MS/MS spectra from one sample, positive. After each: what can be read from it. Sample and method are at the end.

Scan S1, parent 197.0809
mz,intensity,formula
151.0753,100,C9H11O2+ (CH2O2 lost)
169.0859,62,C9H13O3+ (CO lost)
137.0597,55,C8H9O2+ (C2H4O2 lost)
123.0804,40,
179.0703,33,C10H11O3+ (H2O lost)
72.0808,22,
109.0647,20,C7H9O+ (C3H4O3 lost)
197.0808,20,C10H13O4+ precursor
79.0542,18,C6H7+
179.1066,15,
107.0491,13,C7H7O+ (C3H6O3 lost)
133.0648,13,C9H9O+ (CH2O2 + H2O lost)
105.0698,12,C8H9+ (C2H4O4 lost)
179.1542,12,
107.0855,11,C8H11+ (C2H2O4 lost)
95.0855,11,C7H11+
55.0179,10,C3H3O+
169.1335,9,
Assignment: Composition C10H13O4+; not identified further. Estimated probability 1.00. Observed at 173 s.

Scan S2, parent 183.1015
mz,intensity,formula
99.0440,100,C5H7O2+ (C5H8O lost)
183.1016,80,C10H15O3+ precursor
165.0910,56,C10H13O2+ (H2O lost)
125.0597,54,C7H9O2+ (C3H6O lost)
123.0804,44,
137.0961,36,
155.1066,32,C9H15O2+ (CO lost)
95.0855,24,C7H11+ (C3H4O3 lost)
127.0753,18,C7H11O2+ (C3H4O lost)
93.0699,15,C7H9+ (C3H6O3 lost)
97.0648,15,C6H9O+ (C4H6O2 lost)
147.0804,14,C10H11O+ (2 H2O lost)
141.0910,13,C8H13O2+ (C2H2O lost)
109.1011,12,C8H13+ (C2H2O3 lost)
119.0855,11,C9H11+ (CH2O2 + H2O lost)
71.0491,11,C4H7O+
81.0699,9,C6H9+
43.0178,6,C2H3O+
Assignment: Composition C10H15O3+; not identified further. Estimated probability 1.00. Observed at 175 s.

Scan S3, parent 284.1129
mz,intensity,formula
266.1023,100,C13H16NO5+ (H2O lost)
284.1129,42,C13H18NO6+ precursor
238.1074,22,C12H16NO4+ (CH2O2 lost)
192.1019,19,C11H14NO2+ (C2H4O4 lost)
60.0444,16,C2H6NO+
202.0777,12,
107.0855,9,C8H11+
151.0754,9,C9H11O2+
220.0968,7,C12H14NO3+ (CH2O2 + H2O lost)
266.1750,7,
266.1499,6,
114.0549,5,C5H8NO2+
266.1387,4,
198.1124,4,
133.0648,4,
164.1070,3,
170.0924,3,
238.1437,3,
Assignment: Likely formula C13H17NO6 ([M+H]+, ion C13H18NO6+). Estimated probability 0.84. Observed at 175 s.

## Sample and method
Source given for the study: environmental samples
Run details: material: algae extract 45% in marine DOM; extract: PPL solid-phase extraction; method: laboratory 19
Title: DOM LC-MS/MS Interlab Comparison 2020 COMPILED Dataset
